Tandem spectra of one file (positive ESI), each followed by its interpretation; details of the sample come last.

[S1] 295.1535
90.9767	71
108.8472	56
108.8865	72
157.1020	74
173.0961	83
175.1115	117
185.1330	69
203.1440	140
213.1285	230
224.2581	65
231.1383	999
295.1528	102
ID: Ion C16H23O5+, likely [M+H]+ of C16H22O5; structure open. Observed at 3.5 min.
Annotated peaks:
  m/z 295.1528 C16H23O5+ precursor
  m/z 231.1383 C15H19O2+ (loss of CH2O2 + H2O)
  m/z 203.1440 C14H19O+ (loss of C2H4O4)
  m/z 185.1330 C14H17+
  m/z 175.1115 C12H15O+
  m/z 173.0961 C12H13O+
  m/z 157.1020 C12H13+
Possible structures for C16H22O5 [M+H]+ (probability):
  CC1=C(C=O)OC2OC3(C)CCC4C(C)CCC1C24OO3 26%
  CC=C1C(=O)OC2OC3(C)CCC4C(C)CCC1C24OO3 7%
  CC1CCC2C(C)C(=O)OC3OC4(C)CCC1C32C(=O)O4 6%
  CC1=C2CC(O)C(C)(O)C2C(C)C2C(C)C(=O)OC2C1=O 5%
  other 56%

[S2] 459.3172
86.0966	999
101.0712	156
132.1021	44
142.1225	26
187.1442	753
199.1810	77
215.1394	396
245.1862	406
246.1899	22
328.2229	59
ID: Ion C22H43N4O6+, likely [M+H]+ of C22H42N4O6; structure open. Observed at 3.7 min.
Annotated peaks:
  m/z 328.2229 C16H30N3O4+
  m/z 245.1862 C12H25N2O3+
  m/z 215.1394 C10H19N2O3+
  m/z 199.1810 C11H23N2O+
  m/z 187.1442 C9H19N2O2+
  m/z 132.1021 C6H14NO2+
  m/z 101.0712 C4H9N2O+
  m/z 86.0966 C5H12N+

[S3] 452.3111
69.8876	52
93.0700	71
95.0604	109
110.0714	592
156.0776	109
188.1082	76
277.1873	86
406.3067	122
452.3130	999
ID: Ion C24H42N3O5+, likely [M+H]+ of C24H41N3O5; structure open. Likely class: Carboxylic acids and derivatives. Observed at 4.0 min.
Annotated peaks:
  m/z 452.3130 C24H42N3O5+ precursor
  m/z 406.3067 C23H40N3O3+ (loss of CH2O2)
  m/z 156.0776 C6H10N3O2+
  m/z 110.0714 C5H8N3+
  m/z 95.0604 C5H7N2+
  m/z 93.0700 C7H9+
Possible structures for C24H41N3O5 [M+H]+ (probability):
  O=C(O)CCCCCCCCCCCCCCCCC(=O)NC(Cc1cnc[nH]1)C(=O)O (in silico) 13%
  O=C(CCCCCCCC1OC1CCCCCCCCO)NC(Cc1cnc[nH]1)C(=O)O (in silico) 6%
  other 81%

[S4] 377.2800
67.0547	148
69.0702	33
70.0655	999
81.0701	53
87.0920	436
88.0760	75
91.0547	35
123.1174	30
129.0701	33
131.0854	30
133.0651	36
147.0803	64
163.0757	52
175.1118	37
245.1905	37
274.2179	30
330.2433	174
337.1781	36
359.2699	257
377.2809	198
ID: Ion formula C22H37N2O3+; adduct and structure open. Observed at 4.5 min.
Annotated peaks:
  m/z 377.2809 C22H37N2O3+ precursor
  m/z 359.2699 C22H35N2O2+ (loss of H2O)
  m/z 330.2433 C21H32NO2+ (loss of CH5NO)
  m/z 163.0757 C10H11O2+
  m/z 147.0803 C10H11O+
  m/z 88.0760 C4H10NO+
  m/z 87.0920 C4H11N2+
  m/z 81.0701 C6H9+
  m/z 70.0655 C4H8N+
  m/z 67.0547 C5H7+

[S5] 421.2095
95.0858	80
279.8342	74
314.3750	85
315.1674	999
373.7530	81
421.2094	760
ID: Ion formula C23H30N2NaO4+; adduct and structure open. Observed at 4.6 min.
Annotated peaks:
  m/z 421.2094 C23H30N2NaO4+ precursor
  m/z 315.1674 C16H24N2NaO3+
  m/z 95.0858 C7H11+
Possible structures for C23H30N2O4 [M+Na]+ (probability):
  COc1ccc(CCNC(=O)C2CCN(Cc3ccccc3O)CC2)cc1OC 13%
  other 87%

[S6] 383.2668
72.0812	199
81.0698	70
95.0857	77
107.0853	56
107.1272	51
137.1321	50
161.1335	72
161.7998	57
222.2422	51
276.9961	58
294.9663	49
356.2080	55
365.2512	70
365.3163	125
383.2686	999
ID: Ion formula C22H36N2NaO2+; adduct and structure open. This ion alone may not settle the call. Observed at 4.6 min.
Annotated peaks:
  m/z 383.2686 C22H36N2NaO2+ precursor
  m/z 161.1335 C12H17+
  m/z 137.1321 C10H17+
  m/z 107.0853 C8H11+
  m/z 95.0857 C7H11+
  m/z 81.0698 C6H9+
  m/z 72.0812 C4H10N+

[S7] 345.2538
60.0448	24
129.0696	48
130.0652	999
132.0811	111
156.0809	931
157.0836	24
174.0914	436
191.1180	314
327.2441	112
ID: Ion C21H33N2O2+, likely [M+H]+ of C21H32N2O2; structure open. Likely class: Indoles and derivatives. Observed at 5.9 min.
Annotated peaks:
  m/z 327.2441 C21H31N2O+ (loss of H2O)
  m/z 191.1180 C11H15N2O+
  m/z 174.0914 C11H12NO+
  m/z 156.0809 C11H10N+
  m/z 132.0811 C9H10N+
  m/z 130.0652 C9H8N+
  m/z 129.0696 C10H9+
Possible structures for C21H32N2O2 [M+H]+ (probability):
  CCCCCCCCCC(=O)NC(CO)Cc1c[nH]c2ccccc12 (in silico) 21%
  other 79%

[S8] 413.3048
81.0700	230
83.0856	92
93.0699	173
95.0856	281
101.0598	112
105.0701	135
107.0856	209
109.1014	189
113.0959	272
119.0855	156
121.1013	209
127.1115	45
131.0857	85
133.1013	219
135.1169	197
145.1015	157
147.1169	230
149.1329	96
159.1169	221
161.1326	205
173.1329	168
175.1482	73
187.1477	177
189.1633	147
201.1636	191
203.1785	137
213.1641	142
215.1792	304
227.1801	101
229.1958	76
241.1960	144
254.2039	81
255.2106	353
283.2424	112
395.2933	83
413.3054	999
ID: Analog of Dehydroeburicoic acid (C=C(CCC(C(=O)O)C1CCC2(C)C3=CCC4C(C)(CCC(O)C4(C)C)C3=CCC12C)C(C)C); mass difference -56.0626, -C4H8. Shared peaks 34, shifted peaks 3. Formula C27H40O3, [M+H]+. The scaffold is a hypothesis. Observed at 6.0 min.
Annotated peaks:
  m/z 413.3054 C27H41O3+ precursor
  m/z 395.2933 C27H39O2+ (loss of H2O)
  m/z 241.1960 C18H25+
  m/z 227.1801 C17H23+
  m/z 215.1792 C16H23+
  m/z 213.1641 C16H21+
  m/z 201.1636 C15H21+
  m/z 189.1633 C14H21+
  m/z 187.1477 C14H19+
  m/z 175.1482 C13H19+
  m/z 173.1329 C13H17+
  m/z 161.1326 C12H17+
  m/z 159.1169 C12H15+
  m/z 149.1329 C11H17+
  m/z 147.1169 C11H15+
  m/z 145.1015 C11H13+
  m/z 135.1169 C10H15+
  m/z 133.1013 C10H13+
  m/z 131.0857 C10H11+
  m/z 121.1013 C9H13+
  m/z 119.0855 C9H11+
  m/z 109.1014 C8H13+
  m/z 107.0856 C8H11+
  m/z 105.0701 C8H9+
  m/z 95.0856 C7H11+
  m/z 93.0699 C7H9+
  m/z 83.0856 C6H11+
  m/z 81.0700 C6H9+

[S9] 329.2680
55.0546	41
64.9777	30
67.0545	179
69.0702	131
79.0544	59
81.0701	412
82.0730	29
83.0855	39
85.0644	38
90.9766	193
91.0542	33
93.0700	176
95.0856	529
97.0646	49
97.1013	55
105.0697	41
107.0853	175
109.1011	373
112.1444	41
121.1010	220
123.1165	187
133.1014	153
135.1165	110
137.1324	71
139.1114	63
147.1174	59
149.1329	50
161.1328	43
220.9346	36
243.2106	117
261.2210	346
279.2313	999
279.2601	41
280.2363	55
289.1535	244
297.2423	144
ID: Ion C19H37O4+, likely [M+H]+ of C19H36O4; structure open. Observed at 6.2 min.
Annotated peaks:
  m/z 297.2423 C18H33O3+ (loss of CH4O)
  m/z 279.2313 C18H31O2+ (loss of CH6O2)
  m/z 261.2210 C18H29O+ (loss of CH8O3)
  m/z 243.2106 C18H27+ (loss of CH10O4)
  m/z 161.1328 C12H17+
  m/z 149.1329 C11H17+
  m/z 147.1174 C11H15+
  m/z 139.1114 C9H15O+
  m/z 137.1324 C10H17+
  m/z 135.1165 C10H15+
  m/z 133.1014 C10H13+
  m/z 123.1165 C9H15+
  m/z 121.1010 C9H13+
  m/z 109.1011 C8H13+
  m/z 107.0853 C8H11+
  m/z 105.0697 C8H9+
  m/z 97.1013 C7H13+
  m/z 97.0646 C6H9O+
  m/z 95.0856 C7H11+
  m/z 93.0700 C7H9+
  m/z 81.0701 C6H9+
  m/z 79.0544 C6H7+
  m/z 69.0702 C5H9+
  m/z 67.0545 C5H7+
  m/z 55.0546 C4H7+

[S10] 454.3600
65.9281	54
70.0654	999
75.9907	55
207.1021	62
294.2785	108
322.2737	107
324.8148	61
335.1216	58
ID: No annotation. Observed at 6.8 min.

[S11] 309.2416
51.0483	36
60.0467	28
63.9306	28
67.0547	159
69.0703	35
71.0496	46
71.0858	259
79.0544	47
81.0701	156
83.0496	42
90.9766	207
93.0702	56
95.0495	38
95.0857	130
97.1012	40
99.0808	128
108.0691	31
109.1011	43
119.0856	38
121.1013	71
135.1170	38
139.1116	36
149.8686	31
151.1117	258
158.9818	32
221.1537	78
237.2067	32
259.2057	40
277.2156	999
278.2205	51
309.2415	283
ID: Ion C19H33O3+, likely [M+H]+ of C19H32O3; structure open. Observed at 6.9 min.
Annotated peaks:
  m/z 309.2415 C19H33O3+ precursor
  m/z 277.2156 C18H29O2+ (loss of CH4O)
  m/z 221.1537 C14H21O2+ (loss of C5H12O)
  m/z 151.1117 C10H15O+
  m/z 121.1013 C9H13+
  m/z 109.1011 C8H13+
  m/z 99.0808 C6H11O+
  m/z 97.1012 C7H13+
  m/z 95.0857 C7H11+
  m/z 93.0702 C7H9+
  m/z 83.0496 C5H7O+
  m/z 81.0701 C6H9+
  m/z 79.0544 C6H7+
  m/z 71.0858 C5H11+
  m/z 71.0496 C4H7O+
  m/z 67.0547 C5H7+

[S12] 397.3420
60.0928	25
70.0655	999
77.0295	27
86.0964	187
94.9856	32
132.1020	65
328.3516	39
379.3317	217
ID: Ion C23H45N2O3+, likely [M+H]+ of C23H44N2O3; structure open. Likely class: Carboxylic acids and derivatives. Observed at 7.1 min.
Annotated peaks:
  m/z 379.3317 C23H43N2O2+ (loss of H2O)
  m/z 132.1020 C6H14NO2+
  m/z 86.0964 C5H12N+
  m/z 70.0655 C4H8N+

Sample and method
Organism: Rattus norvegicus
Instrument: Q Exactive
Preparation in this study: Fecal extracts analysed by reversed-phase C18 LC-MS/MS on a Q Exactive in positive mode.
Material: feces
Treatment: prebiotic diet
Project: ONR Primary - Rat - fecal
